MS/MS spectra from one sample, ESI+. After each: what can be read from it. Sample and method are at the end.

{"spectrum": "F1", "charge_state": "1+", "pepmass": 399.2508, "ions": [[83.0853, 20, "C6H11+"], [98.9840, 10, "H4O4P+"], [101.0960, 26, "C6H13O+ (piece *CCOCCCC)"], [143.0103, 11, "C2H8O5P+"], [199.0729, 100, "C6H16O5P+"], [222.2072, 5], [243.0983, 7, "C8H20O6P+ loss of C10H20O"], [299.1617, 72, "C12H28O6P+ (piece *OP(=O)(OCCOCCCC)OCCOCCCC)"], [307.3113, 5], [336.3689, 7], [381.2933, 23], [399.2502, 21, "C18H40O7P+ (precursor)"]]}
Assignment: Tri(butoxyethyl)phosphate, C18H39O7P, [M+H]+, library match (level 2). SMILES CCCCOCCOP(=O)(OCCOCCCC)OCCOCCCC. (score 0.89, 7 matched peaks). tR 11.4 min.

{"spectrum": "F2", "charge_state": "1+", "pepmass": 496.3400, "ions": [[86.0965, 21, "C5H12N+"], [104.1071, 69, "C5H14NO+"], [124.9999, 10, "C2H6O4P+"], [184.0736, 100, "C5H15NO4P+"], [313.2749, 4], [478.3297, 18, "C24H49NO6P+ loss of H2O"], [496.3406, 91, "C24H51NO7P+ (precursor)"]]}
Assignment: LPC 16:0, C24H50NO7P, [M+H]+; lysophosphatidylcholine by its class-specific fragments. Branching and the place of the chain on the backbone are not determined. tR 11.4 min.

{"spectrum": "F3", "charge_state": "1+", "pepmass": 600.4686, "ions": [[85.1010, 19, "C6H13+"], [89.0595, 85, "C4H9O2+"], [117.0907, 9, "C6H13O2+"], [133.0857, 60, "C6H13O3+"], [168.0177, 4], [177.1119, 31, "C8H17O4+"], [221.1381, 14], [257.2474, 24, "C16H33O2+"], [265.1660, 6], [301.2734, 19, "C18H37O3+"], [309.1901, 7], [327.2536, 7], [355.2838, 10], [411.3465, 7], [415.2525, 19], [467.4116, 10], [495.3878, 7], [583.4409, 100, "C30H63O10+ loss of NH3"], [600.4674, 50, "C30H66NO10+ (precursor)"]]}
Assignment: [M+NH4]+ of C30H62O10. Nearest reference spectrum Polidocanol, CCCCCCCCCCCCOCCOCCOCCOCCOCCOCCOCCOCCOCCO; the fit is partial, so an isomer is as likely. Chain, branch and double-bond positions are not determined. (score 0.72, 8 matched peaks). tR 11.4 min.

{"spectrum": "F4", "charge_state": "1+", "pepmass": 818.5900, "ions": [[149.1317, 4, "C11H17+"], [162.9958, 4], [184.0731, 5], [357.1357, 5], [376.4409, 5], [446.3416, 5, "C31H44NO+"], [449.1319, 5], [519.3580, 7], [545.1406, 5], [614.6297, 5], [633.5806, 100, "C41H77O4+ loss of C3H8NO6P"], [782.9250, 5], [803.4442, 6], [813.9831, 5]]}
Assignment: PS 38:1, C44H84NO10P, [M+H]+; phosphatidylserine by its class-specific fragments. Only the total of carbons and double bonds is known. tR 11.8 min.

{"spectrum": "F5", "charge_state": "1+", "pepmass": 844.6065, "ions": [[205.9026, 4], [210.7950, 5], [221.7992, 5], [328.6626, 5], [368.1376, 5], [446.1726, 5], [470.8642, 5], [659.5967, 100, "C43H79O4+ loss of C3H8NO6P"], [800.3286, 5], [826.2446, 5], [838.3767, 6]]}
Assignment: Fragments are those of a phosphatidylserine. Mass fits PS 40:2, C46H86NO10P, as [M+H]+. tR 11.9 min.

{"spectrum": "F6", "charge_state": "1+", "pepmass": 542.4259, "ions": [[71.0854, 17, "C5H11+"], [76.9236, 6], [85.1010, 17, "C6H13+"], [87.0438, 7, "C4H7O2+"], [89.0596, 69, "C4H9O2+"], [98.8670, 6], [133.0858, 65, "C6H13O3+"], [152.9053, 6], [155.1795, 6, "C11H23+"], [171.8412, 6], [177.1119, 42, "C8H17O4+"], [221.1380, 8, "C10H21O5+"], [238.2031, 7], [243.2316, 29, "C15H31O2+"], [283.1750, 13, "C12H27O7+"], [287.2580, 12, "C17H35O3+"], [356.8050, 8], [371.2270, 23, "C16H35O9+ loss of C11H25N"], [408.1668, 7], [413.8643, 6], [448.9279, 6], [506.1832, 7], [525.3995, 100, "C27H57O9+ loss of NH3"], [542.4261, 37, "C27H60NO9+ (precursor)"]]}
Assignment: Ion C27H60NO9+, likely [M+NH4]+ of C27H56O9; structure open. Confidence 0.96. tR 11.9 min.
Structure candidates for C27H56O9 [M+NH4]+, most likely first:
CCCCCCCCCCCOCCOCCOCCOCCOCCOCCOCCOCCO (50%)
other (50%)

{"spectrum": "F7", "charge_state": "1+", "pepmass": 586.4520, "ions": [[89.0596, 100, "C4H9O2+"], [133.0858, 52, "C6H13O3+"], [177.1123, 19, "C8H17O4+"], [243.2321, 17, "C15H31O2+"], [287.2577, 21, "C17H35O3+"], [314.7565, 16], [415.2548, 21], [482.6772, 17], [492.9705, 15], [518.1688, 16], [569.4260, 77, "C29H61O10+ loss of NH3"], [584.1123, 16], [586.4515, 53, "C29H64NO10+ (precursor)"]]}
Assignment: Ion C29H64NO10+, likely [M+NH4]+ of C29H60O10; structure open. Confidence 0.96. tR 11.9 min.
Structure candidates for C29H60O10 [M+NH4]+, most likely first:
CCCCCCCCCCCOCCOCCOCCOCCOCCOCCOCCOCCOCCO (52%)
other (48%)

{"spectrum": "F8", "charge_state": "1+", "pepmass": 177.1273, "ions": [[65.9975, 4], [72.0413, 3], [79.0542, 5, "C6H7+ loss of C6H10O"], [91.0543, 6, "C7H7+ loss of C5H10O"], [92.0493, 5], [105.0697, 25, "C8H9+ loss of C4H8O"], [133.0646, 10, "C9H9O+ loss of C3H8"], [151.0749, 5], [154.0497, 29], [161.0959, 62, "C11H13O+ loss of CH4"], [177.1272, 100, "C12H17O+ (precursor)"]]}
Assignment: The ion is C12H17O+. Confidence 1.00. tR 12.0 min.
Structure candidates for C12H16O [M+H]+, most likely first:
1-(4-tert-butylphenyl)ethanone, CC(=O)c1ccc(C(C)(C)C)cc1 (21%)
other (79%)

{"spectrum": "F9", "charge_state": "1+", "pepmass": 546.4003, "ions": [[81.9607, 4], [85.1011, 6, "C6H13+"], [88.1084, 4], [89.0256, 4], [89.0595, 35], [121.0647, 18, "C8H9O+"], [133.0858, 36], [147.0807, 5, "C10H11O+"], [165.0909, 17, "C10H13O2+"], [177.1117, 18], [189.1135, 5], [209.1168, 6, "C12H17O3+"], [213.1264, 5, "C15H17O+"], [247.2053, 21, "C17H27O+"], [268.3137, 5], [291.2317, 34, "C19H31O2+"], [306.7082, 4], [335.2579, 14], [359.2061, 7, "C18H31O7+ loss of C11H25NO"], [387.9615, 5], [403.2323, 39, "C20H35O8+ loss of C9H21N"], [510.1381, 5], [529.3732, 100, "C29H53O8+ loss of NH3"], [546.3998, 31, "C29H56NO8+ (precursor)"]]}
Assignment: Ion C29H56NO8+, likely [M+NH4]+ of C29H52O8; structure open. Confidence 0.97. tR 12.0 min.
Structure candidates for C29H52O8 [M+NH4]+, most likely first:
CCCCCCC(C)(C)c1ccc(OCCOCCOCCOCCOCCOCCOCCO)cc1 (31%)
CCCCCCCCCc1ccc(OCCOCCOCCOCCOCCOCCOCCO)cc1 (15%)
CCC(C)CCC(CC)c1ccc(OCCOCCOCCOCCOCCOCCOCCO)cc1 (5%)
CC(C)CCCCCCc1ccc(OCCOCCOCCOCCOCCOCCOCCO)cc1 (4%)
other (45%)

{"spectrum": "F10", "charge_state": "1+", "pepmass": 502.3740, "ions": [[71.0853, 21, "C5H11+"], [73.9071, 5], [85.1013, 8, "C6H13+"], [89.0595, 41], [93.0698, 10, "C7H9+"], [121.0646, 24, "C8H9O+"], [133.0858, 33], [147.0798, 8, "C10H11O+"], [165.0909, 18, "C10H13O2+"], [165.1739, 5], [177.1121, 15], [209.1177, 8, "C12H17O3+"], [212.8668, 5], [247.2055, 11, "C17H27O+"], [291.2316, 38], [305.0479, 5], [315.1793, 7, "C16H27O6+ loss of C11H25NO"], [335.2595, 6], [359.2062, 79, "C18H31O7+ loss of C9H21N"], [378.7328, 5], [485.3472, 100, "C27H49O7+ loss of NH3"], [502.3724, 12, "C27H52NO7+ (precursor)"]]}
Assignment: Ion C27H52NO7+, likely [M+NH4]+ of C27H48O7; structure open. Confidence 0.89. tR 12.1 min.
Structure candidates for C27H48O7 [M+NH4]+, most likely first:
CCCCCCC(C)(C)c1ccc(OCCOCCOCCOCCOCCOCCO)cc1 (13%)
CCCCCCCCCc1ccc(OCCOCCOCCOCCOCCOCCO)cc1 (12%)
other (75%)

{"spectrum": "F11", "charge_state": "1+", "pepmass": 414.3219, "ions": [[71.0853, 18, "C5H11+"], [89.0597, 22], [103.0544, 11, "C8H7+"], [121.0646, 37, "C8H9O+"], [165.0910, 24, "C10H13O2+"], [214.8259, 10], [271.1538, 100, "C14H23O5+ loss of C9H21N"], [333.0267, 11], [380.2981, 10], [397.2953, 18, "C23H41O5+ loss of NH3"]]}
Assignment: The ion is C23H44NO5+. Confidence 0.99. tR 12.1 min.

{"spectrum": "F12", "charge_state": "1+", "pepmass": 380.3012, "ions": [[71.0854, 17, "C5H11+"], [73.0283, 47, "C3H5O2+"], [85.1011, 7, "C6H13+"], [89.0596, 46, "C4H9O2+"], [107.0706, 6, "C4H11O3+"], [107.0932, 5], [133.0857, 22, "C6H13O3+"], [195.1226, 100, "C8H19O5+ loss of C11H23NO"], [223.1171, 22, "C9H19O6+ loss of C10H23N"], [312.0088, 6], [373.6929, 6]]}
Assignment: Ion C19H42NO6+, likely [M+NH4]+ of C19H38O6; structure open. Confidence 0.93. tR 12.1 min.
Structure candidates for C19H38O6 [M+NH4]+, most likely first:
CCCCCCCCCCOCCOCCOCCOCCOC=O (in silico) (18%)
other (82%)

{"spectrum": "F13", "charge_state": "1+", "pepmass": 371.2585, "ions": [[89.0595, 4], [133.1010, 69, "C10H13+"], [134.9045, 4], [147.1170, 5, "C11H15+"], [153.0909, 14, "C9H13O2+"], [154.9831, 4], [160.0880, 4], [168.7921, 3], [173.1319, 8, "C13H17+ loss of C11H18O3"], [174.8813, 3], [175.1119, 8, "C12H15O+ loss of C12H20O2"], [175.1481, 8, "C13H19+ loss of C11H16O3"], [210.8473, 4], [229.1217, 8, "C15H17O2+ loss of C9H18O"], [241.1585, 20, "C17H21O+ loss of C7H14O2"], [280.7245, 4], [285.7834, 4], [285.8897, 4], [329.2110, 100, "C21H29O3+ loss of C3H6"], [371.2579, 25, "C24H35O3+ (precursor)"]]}
Assignment: The ion is C24H35O3+. Confidence 0.95. tR 12.2 min.

{"spectrum": "F14", "charge_state": "1+", "pepmass": 512.4160, "ions": [[89.0595, 55, "C4H9O2+"], [133.0858, 50, "C6H13O3+"], [177.1122, 17, "C8H17O4+"], [221.1382, 4, "C10H21O5+"], [283.1757, 7, "C12H27O7+"], [327.2016, 100, "C14H31O8+ loss of C12H27N"], [512.4173, 8, "C26H58NO8+ (precursor)"]]}
Assignment: Ion C26H58NO8+, likely [M+NH4]+ of C26H54O8; structure open. Confidence 0.96. tR 12.2 min.
Structure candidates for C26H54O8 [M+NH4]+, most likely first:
Dodecylheptaglycol, CCCCCCCCCCCCOCCOCCOCCOCCOCCOCCOCCO (18%)
CCCCCCCCCCC(C)OCCOCCOCCOCCOCCOCCOCCO (in silico) (7%)
CCCCCCCC(CCCC)OCCOCCOCCOCCOCCOCCOCCO (6%)
other (69%)

{"spectrum": "F15", "charge_state": "1+", "pepmass": 818.5903, "ions": [[184.0737, 5], [305.7513, 3], [633.5827, 100, "C41H77O4+ loss of C3H8NO6P"]]}
Assignment: Level 3: PS 38:1 | C44H84NO10P | [M+H]+. tR 12.3 min.

{"spectrum": "F16", "charge_state": "1+", "pepmass": 844.6065, "ions": [[109.1010, 4], [272.1439, 4], [451.2610, 3], [539.4702, 4], [659.5975, 100, "C43H79O4+ loss of C3H8NO6P"]]}
Assignment: phosphatidylserine; PS 40:2; C46H86NO10P; [M+H]+. Only the total of carbons and double bonds is known. tR 12.3 min.

{"spectrum": "F17", "charge_state": "1+", "pepmass": 633.5819, "ions": [[81.0698, 9, "C6H9+"], [83.0854, 5, "C6H11+"], [85.1012, 3, "C6H13+"], [95.0855, 6, "C7H11+"], [97.1011, 3, "C7H13+"], [109.1012, 4, "C8H13+"], [125.9580, 3], [172.0387, 3], [249.2949, 3], [315.0482, 3], [354.9689, 3], [392.8155, 3], [633.5822, 100, "C41H77O4+ (precursor)"]]}
Assignment: The ion is C41H77O4+. Class: Glycerolipids. Confidence 0.96. tR 12.4 min.

{"spectrum": "F18", "charge_state": "1+", "pepmass": 524.3713, "ions": [[86.0962, 17, "C5H12N+"], [104.1068, 58, "C5H14NO+"], [108.9714, 6], [118.1324, 7], [124.9997, 13, "C2H6O4P+"], [184.0731, 89, "C5H15NO4P+"], [184.2172, 6], [191.1383, 6], [206.0143, 6], [306.0979, 6], [367.8730, 7], [506.3593, 17, "C26H53NO6P+ loss of H2O"], [509.2545, 6], [524.3707, 100, "C26H55NO7P+ (precursor)"]]}
Assignment: [M+H]+ of LPC 18:0, C26H54NO7P (rule-based lipid annotation). Branching and the place of the chain on the backbone are not determined. tR 12.4 min.

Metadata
Mass spectrometer: Orbitrap Fusion Lumos
Study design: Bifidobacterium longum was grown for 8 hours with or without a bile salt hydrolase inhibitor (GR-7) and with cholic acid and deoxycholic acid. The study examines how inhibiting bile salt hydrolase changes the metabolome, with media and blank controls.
Sample metadata: run type: blank; method: C18 reverse phase, positive ESI, Orbitrap Fusion Lumos
Data set: Bile salt hydrolase Inhibitor (GR-7) and Cholic acid (CA)/Deoxycholic Acid (DCA) treated Bifidobacterium Samples
